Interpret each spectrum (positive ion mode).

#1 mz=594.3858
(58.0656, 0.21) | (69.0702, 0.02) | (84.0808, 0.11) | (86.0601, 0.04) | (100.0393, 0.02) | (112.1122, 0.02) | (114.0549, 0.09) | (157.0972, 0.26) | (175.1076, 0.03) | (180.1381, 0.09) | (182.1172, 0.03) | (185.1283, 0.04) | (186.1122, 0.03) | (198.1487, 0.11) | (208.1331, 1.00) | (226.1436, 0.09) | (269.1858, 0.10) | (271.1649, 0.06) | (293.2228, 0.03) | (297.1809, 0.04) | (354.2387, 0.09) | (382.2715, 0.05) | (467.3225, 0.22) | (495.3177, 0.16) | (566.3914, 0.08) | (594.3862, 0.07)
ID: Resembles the [M+H]+ spectrum of 3-L-Valinedestruxin B (CCC(C)C1NC(=O)C2CCCN2C(=O)C(CC(C)C)OC(=O)CCNC(=O)C(C)N(C)C(=O)C(C(C)C)NC1=O, m/z 580.3705); the precursor differs by +CH2. Formula C30H51N5O7, [M+H]+. Reads as one more CH2 (methylated form or homolog). The link is tentative. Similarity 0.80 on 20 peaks. RT = 5.2 min.
Peak assignments: 58.0656 = C3H8N+; 84.0808 = C5H10N+; 86.0601 = C4H8NO+; 114.0549 = C5H8NO2+; 157.0972 = C7H13N2O2+; 175.1076 = C7H15N2O3+; 185.1283 = C9H17N2O2+; 208.1331 = C12H18NO2+; 226.1436 = C12H20NO3+; 269.1858 = C14H25N2O3+; 271.1649 = C13H23N2O4+; 293.2228 = C17H29N2O2+; 297.1809 = C15H25N2O4+; 354.2387 = C18H32N3O4+; 467.3225 = C24H43N4O5+; 495.3177 = C25H43N4O6+ (loss of C5H9NO); 566.3914 = C29H52N5O6+ (loss of CO); 594.3862 = C30H52N5O7+ precursor

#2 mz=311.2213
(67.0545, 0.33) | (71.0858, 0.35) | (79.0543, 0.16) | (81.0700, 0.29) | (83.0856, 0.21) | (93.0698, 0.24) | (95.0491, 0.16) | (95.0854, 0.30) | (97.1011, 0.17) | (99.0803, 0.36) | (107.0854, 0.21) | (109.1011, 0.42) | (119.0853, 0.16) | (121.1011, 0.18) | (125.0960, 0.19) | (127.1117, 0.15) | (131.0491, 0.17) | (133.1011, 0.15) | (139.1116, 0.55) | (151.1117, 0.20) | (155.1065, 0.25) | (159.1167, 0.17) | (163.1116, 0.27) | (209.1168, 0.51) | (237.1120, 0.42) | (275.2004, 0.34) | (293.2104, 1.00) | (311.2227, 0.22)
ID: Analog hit: FA 18:3;O | [M+H]+ | delta +15.9949 | +O. Likely C18H30O4, observed as [M+H]+. The scaffold is a hypothesis. RT = 5.2 min.
Peak assignments: 67.0545 = C5H7+; 71.0858 = C5H11+; 79.0543 = C6H7+; 81.0700 = C6H9+; 83.0856 = C6H11+; 93.0698 = C7H9+; 95.0491 = C6H7O+; 95.0854 = C7H11+; 97.1011 = C7H13+; 99.0803 = C6H11O+; 107.0854 = C8H11+; 109.1011 = C8H13+; 119.0853 = C9H11+; 125.0960 = C8H13O+; 133.1011 = C10H13+; 139.1116 = C9H15O+; 151.1117 = C10H15O+; 159.1167 = C12H15+; 163.1116 = C11H15O+; 293.2104 = C18H29O3+ (loss of H2O); 311.2227 = C18H31O4+ precursor

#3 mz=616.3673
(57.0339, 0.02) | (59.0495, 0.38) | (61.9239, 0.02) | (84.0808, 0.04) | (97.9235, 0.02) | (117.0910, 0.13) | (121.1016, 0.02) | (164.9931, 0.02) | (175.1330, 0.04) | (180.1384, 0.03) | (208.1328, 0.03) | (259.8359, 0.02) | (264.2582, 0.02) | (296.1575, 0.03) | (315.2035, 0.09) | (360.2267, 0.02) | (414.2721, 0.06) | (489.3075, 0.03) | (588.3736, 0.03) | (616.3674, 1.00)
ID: C30H51N5NaO7+; most likely C30H51N5O7 as [M+Na]+. No structure assigned. Likely class: Peptidomimetics. This ion alone may not settle the call. Estimated probability 0.93. RT = 5.2 min.
Peak assignments: 57.0339 = C3H5O+; 59.0495 = C3H7O+; 84.0808 = C5H10N+; 117.0910 = C6H13O2+; 175.1330 = C9H19O3+; 180.1384 = C11H18NO+; 208.1328 = C12H18NO2+; 296.1575 = C12H23N3NaO4+; 315.2035 = C17H28N2NaO2+; 588.3736 = C29H51N5NaO6+ (loss of CO); 616.3674 = C30H51N5NaO7+ precursor

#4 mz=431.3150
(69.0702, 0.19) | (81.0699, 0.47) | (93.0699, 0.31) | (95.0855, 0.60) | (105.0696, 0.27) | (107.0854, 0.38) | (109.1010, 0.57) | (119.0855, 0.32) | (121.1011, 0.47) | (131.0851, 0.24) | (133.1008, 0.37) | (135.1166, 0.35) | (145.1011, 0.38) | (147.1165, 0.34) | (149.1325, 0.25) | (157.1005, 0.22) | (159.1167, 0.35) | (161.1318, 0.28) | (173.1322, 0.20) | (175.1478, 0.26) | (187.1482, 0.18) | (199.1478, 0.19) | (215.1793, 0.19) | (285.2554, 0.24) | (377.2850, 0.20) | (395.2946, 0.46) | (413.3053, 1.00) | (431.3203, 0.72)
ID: Not annotated. RT = 5.3 min

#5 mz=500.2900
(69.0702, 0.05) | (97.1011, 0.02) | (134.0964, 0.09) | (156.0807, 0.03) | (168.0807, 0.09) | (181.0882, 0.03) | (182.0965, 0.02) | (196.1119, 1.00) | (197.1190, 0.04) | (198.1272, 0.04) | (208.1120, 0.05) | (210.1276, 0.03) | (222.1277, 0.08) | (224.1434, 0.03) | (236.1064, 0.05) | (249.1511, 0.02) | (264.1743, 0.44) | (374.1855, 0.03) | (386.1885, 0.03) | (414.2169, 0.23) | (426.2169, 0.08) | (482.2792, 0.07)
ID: C31H38N3O3+; most likely C31H37N3O3 as [M+H]+. No structure assigned. Estimated probability 0.92. RT = 5.3 min.
Peak assignments: 69.0702 = C5H9+; 134.0964 = C9H12N+; 168.0807 = C12H10N+; 196.1119 = C14H14N+; 198.1272 = C14H16N+; 208.1120 = C15H14N+; 222.1277 = C16H16N+; 236.1064 = C16H14NO+; 264.1743 = C19H22N+; 414.2169 = C26H28N3O2+ (loss of C5H10O); 426.2169 = C27H28N3O2+ (loss of C4H10O); 482.2792 = C31H36N3O2+ (loss of H2O)

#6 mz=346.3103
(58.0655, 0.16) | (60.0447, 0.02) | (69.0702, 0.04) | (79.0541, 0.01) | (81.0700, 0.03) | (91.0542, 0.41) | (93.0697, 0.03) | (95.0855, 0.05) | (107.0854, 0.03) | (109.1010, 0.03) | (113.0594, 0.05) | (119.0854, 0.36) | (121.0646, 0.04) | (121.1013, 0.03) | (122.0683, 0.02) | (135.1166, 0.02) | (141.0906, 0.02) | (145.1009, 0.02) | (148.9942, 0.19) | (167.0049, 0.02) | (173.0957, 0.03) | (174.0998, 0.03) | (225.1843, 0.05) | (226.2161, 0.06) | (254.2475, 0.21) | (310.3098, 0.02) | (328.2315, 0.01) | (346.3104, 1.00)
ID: The ion is C23H40NO+. Estimated probability 0.99. RT = 5.3 min.
Peak assignments: 58.0655 = C3H8N+; 60.0447 = C2H6NO+; 69.0702 = C5H9+; 81.0700 = C6H9+; 91.0542 = C7H7+; 93.0697 = C7H9+; 95.0855 = C7H11+; 107.0854 = C8H11+; 109.1010 = C8H13+; 119.0854 = C9H11+; 121.0646 = C8H9O+; 173.0957 = C12H13O+; 226.2161 = C14H28NO+; 254.2475 = C16H32NO+ (loss of C7H8); 346.3104 = C23H40NO+ precursor

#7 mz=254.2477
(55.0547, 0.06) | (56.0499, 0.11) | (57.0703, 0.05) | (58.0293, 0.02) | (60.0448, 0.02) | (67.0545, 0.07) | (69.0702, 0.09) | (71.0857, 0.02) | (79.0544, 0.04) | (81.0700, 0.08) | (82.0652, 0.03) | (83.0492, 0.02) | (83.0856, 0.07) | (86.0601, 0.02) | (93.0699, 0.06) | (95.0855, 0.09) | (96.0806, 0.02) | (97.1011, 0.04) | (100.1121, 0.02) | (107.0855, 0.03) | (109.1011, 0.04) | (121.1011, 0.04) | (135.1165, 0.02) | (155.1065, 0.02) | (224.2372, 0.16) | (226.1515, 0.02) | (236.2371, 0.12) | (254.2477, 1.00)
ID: The ion is C16H32NO+. Estimated probability 1.00. Co-elutes with scan 6, which gives this ion as a fragment: possibly formed in the source. RT = 5.3 min.
Peak assignments: 55.0547 = C4H7+; 56.0499 = C3H6N+; 57.0703 = C4H9+; 58.0293 = C2H4NO+; 60.0448 = C2H6NO+; 67.0545 = C5H7+; 69.0702 = C5H9+; 71.0857 = C5H11+; 79.0544 = C6H7+; 81.0700 = C6H9+; 82.0652 = C5H8N+; 83.0492 = C5H7O+; 83.0856 = C6H11+; 86.0601 = C4H8NO+; 93.0699 = C7H9+; 95.0855 = C7H11+; 96.0806 = C6H10N+; 97.1011 = C7H13+; 100.1121 = C6H14N+; 107.0855 = C8H11+; 109.1011 = C8H13+; 135.1165 = C10H15+; 224.2372 = C15H30N+ (loss of CH2O); 236.2371 = C16H30N+ (loss of H2O); 254.2477 = C16H32NO+ precursor

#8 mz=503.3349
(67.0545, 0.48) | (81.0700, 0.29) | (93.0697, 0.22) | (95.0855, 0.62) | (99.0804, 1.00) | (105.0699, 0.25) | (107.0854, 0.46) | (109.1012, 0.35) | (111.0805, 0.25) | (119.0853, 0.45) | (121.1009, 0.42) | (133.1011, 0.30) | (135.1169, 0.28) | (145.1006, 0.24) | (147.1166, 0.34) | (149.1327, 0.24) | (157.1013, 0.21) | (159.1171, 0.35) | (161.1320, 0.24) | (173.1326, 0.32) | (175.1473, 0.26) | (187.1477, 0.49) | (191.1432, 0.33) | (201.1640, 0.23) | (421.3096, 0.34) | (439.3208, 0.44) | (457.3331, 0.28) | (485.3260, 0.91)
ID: Level 3: related to the [M+H-H2O]+ ion of Asiatic Acid, CC1CCC2(C(=O)O)CCC3(C)C(=CCC4C5(C)CC(O)C(O)C(C)(CO)C5CCC43C)C2C1C, with +O2 (+31.9898 Da). Ion formula C30H47O6+. The formula is firmer than the structure. RT = 5.3 min.
Peak assignments: 67.0545 = C5H7+; 81.0700 = C6H9+; 93.0697 = C7H9+; 95.0855 = C7H11+; 105.0699 = C8H9+; 107.0854 = C8H11+; 109.1012 = C8H13+; 119.0853 = C9H11+; 133.1011 = C10H13+; 135.1169 = C10H15+; 145.1006 = C11H13+; 147.1166 = C11H15+; 149.1327 = C11H17+; 157.1013 = C12H13+; 159.1171 = C12H15+; 161.1320 = C12H17+; 173.1326 = C13H17+; 175.1473 = C13H19+; 187.1477 = C14H19+; 191.1432 = C13H19O+; 201.1640 = C15H21+; 439.3208 = C29H43O3+ (loss of CH2O2 + H2O); 485.3260 = C30H45O5+ (loss of H2O)

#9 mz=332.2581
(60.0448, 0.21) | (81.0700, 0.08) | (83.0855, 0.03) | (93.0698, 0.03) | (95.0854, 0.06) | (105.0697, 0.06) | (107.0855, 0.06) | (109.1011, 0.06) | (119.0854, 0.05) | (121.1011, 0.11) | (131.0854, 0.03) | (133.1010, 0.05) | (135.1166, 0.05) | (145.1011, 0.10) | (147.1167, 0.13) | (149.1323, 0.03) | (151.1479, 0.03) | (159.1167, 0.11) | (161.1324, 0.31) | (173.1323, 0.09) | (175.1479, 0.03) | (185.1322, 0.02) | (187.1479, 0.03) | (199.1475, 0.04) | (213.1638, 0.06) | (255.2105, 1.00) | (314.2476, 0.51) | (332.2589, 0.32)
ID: C21H34NO2+; most likely C21H33NO2 as [M+H]+. No structure assigned. Likely class: Steroids and steroid derivatives. Estimated probability 0.78. RT = 5.4 min.
Peak assignments: 60.0448 = C2H6NO+; 81.0700 = C6H9+; 95.0854 = C7H11+; 105.0697 = C8H9+; 107.0855 = C8H11+; 109.1011 = C8H13+; 119.0854 = C9H11+; 133.1010 = C10H13+; 135.1166 = C10H15+; 145.1011 = C11H13+; 147.1167 = C11H15+; 159.1167 = C12H15+; 161.1324 = C12H17+; 173.1323 = C13H17+; 199.1475 = C15H19+; 213.1638 = C16H21+; 255.2105 = C19H27+ (loss of C2H7NO2); 314.2476 = C21H32NO+ (loss of H2O); 332.2589 = C21H34NO2+ precursor

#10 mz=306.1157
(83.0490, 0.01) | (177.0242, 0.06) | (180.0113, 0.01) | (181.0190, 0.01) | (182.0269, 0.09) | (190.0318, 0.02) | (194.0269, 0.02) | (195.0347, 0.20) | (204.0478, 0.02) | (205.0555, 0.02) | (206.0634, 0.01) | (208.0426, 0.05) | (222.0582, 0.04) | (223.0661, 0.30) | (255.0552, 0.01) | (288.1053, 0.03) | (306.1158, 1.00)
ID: C16H20NO3S+; most likely C16H19NO3S as [M+H]+. No structure assigned. Estimated probability 0.75. RT = 5.4 min.
Peak assignments: 177.0242 = C9H7NOS+•; 182.0269 = C8H8NO2S+; 190.0318 = C10H8NOS+; 194.0269 = C9H8NO2S+; 195.0347 = C9H9NO2S+•; 204.0478 = C11H10NOS+; 208.0426 = C10H10NO2S+ (loss of C6H10O); 222.0582 = C11H12NO2S+ (loss of C5H8O); 223.0661 = C11H13NO2S+•; 288.1053 = C16H18NO2S+ (loss of H2O); 306.1158 = C16H20NO3S+ precursor

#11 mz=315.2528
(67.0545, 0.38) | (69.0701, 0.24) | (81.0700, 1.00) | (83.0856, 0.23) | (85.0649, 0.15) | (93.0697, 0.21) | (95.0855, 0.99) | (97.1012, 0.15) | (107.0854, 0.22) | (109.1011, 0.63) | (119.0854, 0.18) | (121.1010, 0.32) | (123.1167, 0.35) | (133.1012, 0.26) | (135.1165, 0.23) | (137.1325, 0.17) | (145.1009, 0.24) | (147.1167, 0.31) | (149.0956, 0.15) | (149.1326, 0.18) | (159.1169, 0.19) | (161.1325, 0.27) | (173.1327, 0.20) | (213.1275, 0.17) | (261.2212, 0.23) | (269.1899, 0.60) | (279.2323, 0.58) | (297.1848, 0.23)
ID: C18H35O4+; most likely C18H34O4 as [M+H]+. No structure assigned. Likely class: Fatty Acyls. Estimated probability 0.80. RT = 5.4 min.
Peak assignments: 67.0545 = C5H7+; 69.0701 = C5H9+; 81.0700 = C6H9+; 83.0856 = C6H11+; 85.0649 = C5H9O+; 93.0697 = C7H9+; 95.0855 = C7H11+; 97.1012 = C7H13+; 107.0854 = C8H11+; 109.1011 = C8H13+; 119.0854 = C9H11+; 123.1167 = C9H15+; 133.1012 = C10H13+; 135.1165 = C10H15+; 137.1325 = C10H17+; 145.1009 = C11H13+; 147.1167 = C11H15+; 149.0956 = C10H13O+; 149.1326 = C11H17+; 159.1169 = C12H15+; 161.1325 = C12H17+; 173.1327 = C13H17+; 261.2212 = C18H29O+ (loss of 3 H2O); 279.2323 = C18H31O2+ (loss of 2 H2O)

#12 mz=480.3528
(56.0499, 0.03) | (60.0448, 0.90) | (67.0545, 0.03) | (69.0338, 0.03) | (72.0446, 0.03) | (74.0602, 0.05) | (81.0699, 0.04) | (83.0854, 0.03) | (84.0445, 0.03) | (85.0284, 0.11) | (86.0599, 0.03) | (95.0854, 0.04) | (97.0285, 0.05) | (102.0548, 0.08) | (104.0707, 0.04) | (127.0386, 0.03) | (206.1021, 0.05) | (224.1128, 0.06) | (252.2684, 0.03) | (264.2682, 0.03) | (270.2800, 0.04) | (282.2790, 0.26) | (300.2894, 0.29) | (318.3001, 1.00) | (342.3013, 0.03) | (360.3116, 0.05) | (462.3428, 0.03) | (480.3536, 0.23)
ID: The ion is C24H50NO8+. Estimated probability 1.00. RT = 5.4 min.
Peak assignments: 60.0448 = C2H6NO+; 74.0602 = C3H8NO+; 85.0284 = C4H5O2+; 97.0285 = C5H5O2+; 102.0548 = C4H8NO2+; 104.0707 = C4H10NO2+; 206.1021 = C8H16NO5+; 224.1128 = C8H18NO6+; 282.2790 = C18H36NO+; 300.2894 = C18H38NO2+; 318.3001 = C18H40NO3+; 360.3116 = C20H42NO4+; 480.3536 = C24H50NO8+ precursor

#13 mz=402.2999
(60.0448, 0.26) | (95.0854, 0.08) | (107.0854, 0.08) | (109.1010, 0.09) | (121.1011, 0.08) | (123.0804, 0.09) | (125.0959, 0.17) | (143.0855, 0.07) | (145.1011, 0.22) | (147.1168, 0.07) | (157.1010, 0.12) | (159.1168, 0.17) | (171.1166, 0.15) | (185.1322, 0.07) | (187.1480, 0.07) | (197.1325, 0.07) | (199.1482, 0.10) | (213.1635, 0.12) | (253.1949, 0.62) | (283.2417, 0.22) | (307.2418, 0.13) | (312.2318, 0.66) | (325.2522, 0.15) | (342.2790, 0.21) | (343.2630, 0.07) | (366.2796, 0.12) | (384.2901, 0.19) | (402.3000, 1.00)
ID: The ion is C25H40NO3+. Likely class: Steroids and steroid derivatives. Estimated probability 0.98. RT = 5.4 min.
Peak assignments: 60.0448 = C2H6NO+; 95.0854 = C7H11+; 107.0854 = C8H11+; 109.1010 = C8H13+; 123.0804 = C8H11O+; 125.0959 = C8H13O+; 143.0855 = C11H11+; 145.1011 = C11H13+; 147.1168 = C11H15+; 157.1010 = C12H13+; 159.1168 = C12H15+; 171.1166 = C13H15+; 185.1322 = C14H17+; 187.1480 = C14H19+; 197.1325 = C15H17+; 199.1482 = C15H19+; 213.1635 = C16H21+; 253.1949 = C19H25+; 283.2417 = C21H31+; 307.2418 = C23H31+ (loss of C2H9NO3); 312.2318 = C21H30NO+ (loss of C4H10O2); 325.2522 = C23H33O+ (loss of C2H7NO2); 342.2790 = C23H36NO+ (loss of C2H4O2); 343.2630 = C23H35O2+ (loss of C2H5NO); 366.2796 = C25H36NO+ (loss of 2 H2O); 384.2901 = C25H38NO2+ (loss of H2O); 402.3000 = C25H40NO3+ precursor

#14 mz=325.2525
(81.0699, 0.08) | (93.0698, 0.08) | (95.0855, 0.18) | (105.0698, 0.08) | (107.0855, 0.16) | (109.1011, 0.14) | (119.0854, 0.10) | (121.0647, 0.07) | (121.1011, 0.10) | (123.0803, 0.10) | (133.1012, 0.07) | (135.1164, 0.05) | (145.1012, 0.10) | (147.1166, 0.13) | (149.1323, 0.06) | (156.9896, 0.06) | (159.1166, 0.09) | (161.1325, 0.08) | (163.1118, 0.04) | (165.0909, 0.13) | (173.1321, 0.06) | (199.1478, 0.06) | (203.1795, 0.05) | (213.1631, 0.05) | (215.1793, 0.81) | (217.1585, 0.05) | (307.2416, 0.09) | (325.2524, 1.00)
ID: The ion is C23H33O+. Estimated probability 0.99. RT = 5.4 min.
Peak assignments: 81.0699 = C6H9+; 93.0698 = C7H9+; 95.0855 = C7H11+; 105.0698 = C8H9+; 107.0855 = C8H11+; 109.1011 = C8H13+; 119.0854 = C9H11+; 121.0647 = C8H9O+; 123.0803 = C8H11O+; 133.1012 = C10H13+; 135.1164 = C10H15+; 145.1012 = C11H13+; 147.1166 = C11H15+; 149.1323 = C11H17+; 159.1166 = C12H15+; 161.1325 = C12H17+; 163.1118 = C11H15O+; 173.1321 = C13H17+; 199.1478 = C15H19+; 203.1795 = C15H23+; 213.1631 = C16H21+; 215.1793 = C16H23+; 217.1585 = C15H21O+; 307.2416 = C23H31+ (loss of H2O); 325.2524 = C23H33O+ precursor

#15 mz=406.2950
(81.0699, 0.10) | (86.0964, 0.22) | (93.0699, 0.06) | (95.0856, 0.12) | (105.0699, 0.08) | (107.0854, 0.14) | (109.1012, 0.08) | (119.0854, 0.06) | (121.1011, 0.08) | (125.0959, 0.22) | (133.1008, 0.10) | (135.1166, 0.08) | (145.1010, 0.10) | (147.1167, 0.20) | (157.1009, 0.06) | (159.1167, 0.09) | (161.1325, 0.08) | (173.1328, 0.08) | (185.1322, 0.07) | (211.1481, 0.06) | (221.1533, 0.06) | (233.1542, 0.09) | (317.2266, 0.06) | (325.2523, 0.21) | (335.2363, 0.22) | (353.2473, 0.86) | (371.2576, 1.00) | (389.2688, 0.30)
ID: The ion is C24H40NO4+. Likely class: Steroids and steroid derivatives. Estimated probability 1.00. RT = 5.5 min.
Peak assignments: 81.0699 = C6H9+; 93.0699 = C7H9+; 95.0856 = C7H11+; 105.0699 = C8H9+; 107.0854 = C8H11+; 109.1012 = C8H13+; 119.0854 = C9H11+; 125.0959 = C8H13O+; 133.1008 = C10H13+; 135.1166 = C10H15+; 145.1010 = C11H13+; 147.1167 = C11H15+; 157.1009 = C12H13+; 159.1167 = C12H15+; 161.1325 = C12H17+; 173.1328 = C13H17+; 185.1322 = C14H17+; 211.1481 = C16H19+; 221.1533 = C14H21O2+; 233.1542 = C15H21O2+; 317.2266 = C24H29+ (loss of H11NO4); 325.2523 = C23H33O+ (loss of CH7NO3); 335.2363 = C24H31O+ (loss of H9NO3); 353.2473 = C24H33O2+ (loss of 2 H2O + NH3); 371.2576 = C24H35O3+ (loss of H2O + NH3); 389.2688 = C24H37O4+ (loss of NH3)

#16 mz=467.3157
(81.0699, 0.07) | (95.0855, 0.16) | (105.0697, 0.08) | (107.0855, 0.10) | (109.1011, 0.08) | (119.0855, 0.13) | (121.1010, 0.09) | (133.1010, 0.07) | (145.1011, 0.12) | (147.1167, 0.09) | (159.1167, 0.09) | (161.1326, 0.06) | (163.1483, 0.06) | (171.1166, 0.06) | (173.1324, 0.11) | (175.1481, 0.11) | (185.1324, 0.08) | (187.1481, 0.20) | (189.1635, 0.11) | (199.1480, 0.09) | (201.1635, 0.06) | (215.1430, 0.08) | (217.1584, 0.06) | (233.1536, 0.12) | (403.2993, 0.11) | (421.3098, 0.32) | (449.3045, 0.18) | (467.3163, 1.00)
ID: Level 3: related to the [M+H-H2O]+ ion of Asiatic Acid, CC1CCC2(C(=O)O)CCC3(C)C(=CCC4C5(C)CC(O)C(O)C(C)(CO)C5CCC43C)C2C1C, with -H4 (-4.0313 Da). Ion formula C30H43O4+. Treat the relationship as a lead only. RT = 5.6 min.
Peak assignments: 81.0699 = C6H9+; 95.0855 = C7H11+; 105.0697 = C8H9+; 107.0855 = C8H11+; 109.1011 = C8H13+; 119.0855 = C9H11+; 133.1010 = C10H13+; 145.1011 = C11H13+; 147.1167 = C11H15+; 159.1167 = C12H15+; 161.1326 = C12H17+; 163.1483 = C12H19+; 171.1166 = C13H15+; 173.1324 = C13H17+; 175.1481 = C13H19+; 185.1324 = C14H17+; 187.1481 = C14H19+; 189.1635 = C14H21+; 199.1480 = C15H19+; 201.1635 = C15H21+; 215.1430 = C15H19O+; 403.2993 = C29H39O+ (loss of CH2O2 + H2O); 421.3098 = C29H41O2+ (loss of CH2O2); 449.3045 = C30H41O3+ (loss of H2O); 467.3163 = C30H43O4+ precursor

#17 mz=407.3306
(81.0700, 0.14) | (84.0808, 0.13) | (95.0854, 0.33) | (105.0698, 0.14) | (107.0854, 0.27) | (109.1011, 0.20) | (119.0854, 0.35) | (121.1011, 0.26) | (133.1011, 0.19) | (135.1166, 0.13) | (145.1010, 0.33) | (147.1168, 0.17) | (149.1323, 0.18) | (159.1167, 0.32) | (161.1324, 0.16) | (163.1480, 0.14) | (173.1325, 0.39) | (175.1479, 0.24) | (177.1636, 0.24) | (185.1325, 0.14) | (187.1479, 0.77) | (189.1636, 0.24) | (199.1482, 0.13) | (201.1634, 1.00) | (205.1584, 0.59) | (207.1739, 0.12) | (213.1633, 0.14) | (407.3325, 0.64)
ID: Formula only (level 4): ion C29H43O+; adduct uncertain. RT = 5.6 min.
Peak assignments: 81.0700 = C6H9+; 95.0854 = C7H11+; 105.0698 = C8H9+; 107.0854 = C8H11+; 109.1011 = C8H13+; 119.0854 = C9H11+; 133.1011 = C10H13+; 135.1166 = C10H15+; 145.1010 = C11H13+; 147.1168 = C11H15+; 149.1323 = C11H17+; 159.1167 = C12H15+; 161.1324 = C12H17+; 163.1480 = C12H19+; 173.1325 = C13H17+; 175.1479 = C13H19+; 177.1636 = C13H21+; 185.1325 = C14H17+; 187.1479 = C14H19+; 189.1636 = C14H21+; 199.1482 = C15H19+; 201.1634 = C15H21+; 205.1584 = C14H21O+; 207.1739 = C14H23O+; 213.1633 = C16H21+; 407.3325 = C29H43O+ precursor

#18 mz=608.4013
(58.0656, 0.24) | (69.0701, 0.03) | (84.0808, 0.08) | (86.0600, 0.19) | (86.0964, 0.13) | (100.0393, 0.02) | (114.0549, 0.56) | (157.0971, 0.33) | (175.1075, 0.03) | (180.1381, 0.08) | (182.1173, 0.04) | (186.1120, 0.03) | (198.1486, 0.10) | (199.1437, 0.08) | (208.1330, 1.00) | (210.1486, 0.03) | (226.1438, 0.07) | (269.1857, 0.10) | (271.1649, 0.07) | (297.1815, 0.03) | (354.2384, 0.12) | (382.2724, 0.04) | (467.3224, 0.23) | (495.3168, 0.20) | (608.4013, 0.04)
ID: C31H54N5O7+; most likely C31H53N5O7 as [M+H]+. No structure assigned. Likely class: Peptidomimetics. Estimated probability 0.99. RT = 5.6 min.
Peak assignments: 58.0656 = C3H8N+; 84.0808 = C5H10N+; 86.0600 = C4H8NO+; 86.0964 = C5H12N+; 114.0549 = C5H8NO2+; 157.0971 = C7H13N2O2+; 180.1381 = C11H18NO+; 182.1173 = C10H16NO2+; 198.1486 = C11H20NO2+; 199.1437 = C10H19N2O2+; 208.1330 = C12H18NO2+; 226.1438 = C12H20NO3+; 269.1857 = C14H25N2O3+; 271.1649 = C13H23N2O4+; 354.2384 = C18H32N3O4+; 467.3224 = C24H43N4O5+; 495.3168 = C25H43N4O6+; 608.4013 = C31H54N5O7+ precursor
Chance of each structure for C31H53N5O7 [M+H]+: 32% Roseocardin, CCC(C)C1NC(=O)C2C(C)CCN2C(=O)C(CC(C)C)OC(=O)CCNC(=O)C(C)N(C)C(=O)C(C(C)C)N(C)C1=O; 6% Destruxin B1, CCC(C)C1N=C(O)C2CCCCN2C(=O)C(CC(C)C)OC(=O)CCN=C(O)C(C)N(C)C(=O)C(C(C)C)N(C)C1=O; 5% CCC(C)C1NC(=O)C2CCCCN2C(=O)C(C(C)CC)OC(=O)CCNC(=O)C(C)N(C)C(=O)C(C(C)C)N(C)C1=O; 4% CCC(C)C1NC(=O)C2C(C)CCN2C(=O)C(C(C)CC)OC(=O)CCNC(=O)C(C)N(C)C(=O)C(C(C)C)N(C)C1=O (in silico); 3% Bursaphelocide-A, CCC(C)C1N=C(O)C2CC(C)CN2C(=O)C(C(C)CC)OC(=O)CCN=C(O)C(C)N(C)C(=O)C(C(C)C)N(C)C1=O; 50% something else

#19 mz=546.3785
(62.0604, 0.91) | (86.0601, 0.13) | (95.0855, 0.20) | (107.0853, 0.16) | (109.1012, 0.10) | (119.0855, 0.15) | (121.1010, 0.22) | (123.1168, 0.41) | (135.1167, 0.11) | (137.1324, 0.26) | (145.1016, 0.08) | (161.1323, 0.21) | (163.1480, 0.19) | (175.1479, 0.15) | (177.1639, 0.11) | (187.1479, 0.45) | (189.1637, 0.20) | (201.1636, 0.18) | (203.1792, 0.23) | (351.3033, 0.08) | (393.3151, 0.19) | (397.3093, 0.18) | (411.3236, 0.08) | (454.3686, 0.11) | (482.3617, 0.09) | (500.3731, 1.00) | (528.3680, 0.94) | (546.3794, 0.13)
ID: The ion is C32H52NO6+. Estimated probability 0.99. RT = 5.6 min.
Peak assignments: 62.0604 = C2H8NO+; 86.0601 = C4H8NO+; 95.0855 = C7H11+; 107.0853 = C8H11+; 109.1012 = C8H13+; 119.0855 = C9H11+; 123.1168 = C9H15+; 135.1167 = C10H15+; 137.1324 = C10H17+; 145.1016 = C11H13+; 161.1323 = C12H17+; 163.1480 = C12H19+; 175.1479 = C13H19+; 177.1639 = C13H21+; 187.1479 = C14H19+; 189.1637 = C14H21+; 201.1636 = C15H21+; 203.1792 = C15H23+; 351.3033 = C26H39+; 393.3151 = C28H41O+; 397.3093 = C27H41O2+; 454.3686 = C30H48NO2+ (loss of C2H4O4); 482.3617 = C31H48NO3+ (loss of CH2O2 + H2O); 500.3731 = C31H50NO4+ (loss of CH2O2); 528.3680 = C32H50NO5+ (loss of H2O); 546.3794 = C32H52NO6+ precursor

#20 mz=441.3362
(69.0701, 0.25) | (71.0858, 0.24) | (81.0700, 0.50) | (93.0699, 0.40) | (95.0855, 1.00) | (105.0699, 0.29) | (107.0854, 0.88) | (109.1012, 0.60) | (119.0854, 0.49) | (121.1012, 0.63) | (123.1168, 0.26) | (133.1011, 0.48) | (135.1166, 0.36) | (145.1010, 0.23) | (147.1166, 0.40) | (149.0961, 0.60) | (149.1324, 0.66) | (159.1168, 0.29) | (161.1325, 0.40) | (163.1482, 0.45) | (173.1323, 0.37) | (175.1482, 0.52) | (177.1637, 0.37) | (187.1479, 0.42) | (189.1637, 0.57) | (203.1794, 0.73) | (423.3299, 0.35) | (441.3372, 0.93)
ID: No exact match. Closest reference: Obeticholic acid, CCC1C(O)C2C3CCC(C(C)CCC(=O)O)C3(C)CCC2C2(C)CCC(O)CC12 ([M+H-2H2O]+ 385.3101), shifted by +56.0262 (+C3H4O). That gives C29H45O3+. The formula is firmer than the structure. RT = 5.6 min.
Peak assignments: 81.0700 = C6H9+; 93.0699 = C7H9+; 95.0855 = C7H11+; 105.0699 = C8H9+; 107.0854 = C8H11+; 109.1012 = C8H13+; 119.0854 = C9H11+; 123.1168 = C9H15+; 133.1011 = C10H13+; 135.1166 = C10H15+; 145.1010 = C11H13+; 147.1166 = C11H15+; 149.0961 = C10H13O+; 149.1324 = C11H17+; 159.1168 = C12H15+; 161.1325 = C12H17+; 163.1482 = C12H19+; 173.1323 = C13H17+; 175.1482 = C13H19+; 177.1637 = C13H21+; 187.1479 = C14H19+; 189.1637 = C14H21+; 203.1794 = C15H23+; 441.3372 = C29H45O3+ precursor

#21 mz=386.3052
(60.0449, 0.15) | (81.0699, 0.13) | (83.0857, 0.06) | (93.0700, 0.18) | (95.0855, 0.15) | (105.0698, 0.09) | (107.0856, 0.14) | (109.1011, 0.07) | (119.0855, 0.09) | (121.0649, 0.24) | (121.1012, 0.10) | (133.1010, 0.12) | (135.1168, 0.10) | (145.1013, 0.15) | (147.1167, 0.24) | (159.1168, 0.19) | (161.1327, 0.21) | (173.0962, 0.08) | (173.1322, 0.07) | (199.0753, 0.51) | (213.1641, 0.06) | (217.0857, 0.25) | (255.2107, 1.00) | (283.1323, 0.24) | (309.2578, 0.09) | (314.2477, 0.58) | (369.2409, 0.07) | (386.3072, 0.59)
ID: Best ion formula, uncertain: C25H40NO2+. Likely class: Steroids and steroid derivatives. Estimated probability 0.87. RT = 5.6 min.
Peak assignments: 60.0449 = C2H6NO+; 81.0699 = C6H9+; 83.0857 = C6H11+; 93.0700 = C7H9+; 95.0855 = C7H11+; 105.0698 = C8H9+; 107.0856 = C8H11+; 109.1011 = C8H13+; 119.0855 = C9H11+; 121.0649 = C8H9O+; 133.1010 = C10H13+; 135.1168 = C10H15+; 145.1013 = C11H13+; 147.1167 = C11H15+; 159.1168 = C12H15+; 161.1327 = C12H17+; 173.0962 = C12H13O+; 173.1322 = C13H17+; 199.0753 = C13H11O2+; 213.1641 = C16H21+; 255.2107 = C19H27+; 309.2578 = C23H33+ (loss of C2H7NO2); 314.2477 = C21H32NO+ (loss of C4H8O); 386.3072 = C25H40NO2+ precursor

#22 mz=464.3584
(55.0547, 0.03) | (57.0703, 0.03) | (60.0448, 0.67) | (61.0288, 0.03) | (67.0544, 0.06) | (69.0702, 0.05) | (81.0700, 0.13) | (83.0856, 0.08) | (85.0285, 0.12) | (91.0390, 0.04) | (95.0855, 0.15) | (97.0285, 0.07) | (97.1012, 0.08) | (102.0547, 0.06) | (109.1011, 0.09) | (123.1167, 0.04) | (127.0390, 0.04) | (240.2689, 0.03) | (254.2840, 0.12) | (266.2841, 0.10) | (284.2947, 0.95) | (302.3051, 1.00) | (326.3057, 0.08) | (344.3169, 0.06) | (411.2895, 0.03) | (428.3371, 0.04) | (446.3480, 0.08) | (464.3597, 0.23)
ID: The ion is C24H50NO7+. Estimated probability 1.00. RT = 5.6 min.
Peak assignments: 60.0448 = C2H6NO+; 67.0544 = C5H7+; 69.0702 = C5H9+; 81.0700 = C6H9+; 83.0856 = C6H11+; 85.0285 = C4H5O2+; 95.0855 = C7H11+; 97.0285 = C5H5O2+; 97.1012 = C7H13+; 102.0547 = C4H8NO2+; 109.1011 = C8H13+; 127.0390 = C6H7O3+; 254.2840 = C17H36N+; 266.2841 = C18H36N+; 284.2947 = C18H38NO+; 302.3051 = C18H40NO2+; 326.3057 = C20H40NO2+; 428.3371 = C24H46NO5+ (loss of 2 H2O); 446.3480 = C24H48NO6+ (loss of H2O); 464.3597 = C24H50NO7+ precursor

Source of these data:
Source given for the study: environmental samples
Mass spectrometer: Q Exactive
Sample: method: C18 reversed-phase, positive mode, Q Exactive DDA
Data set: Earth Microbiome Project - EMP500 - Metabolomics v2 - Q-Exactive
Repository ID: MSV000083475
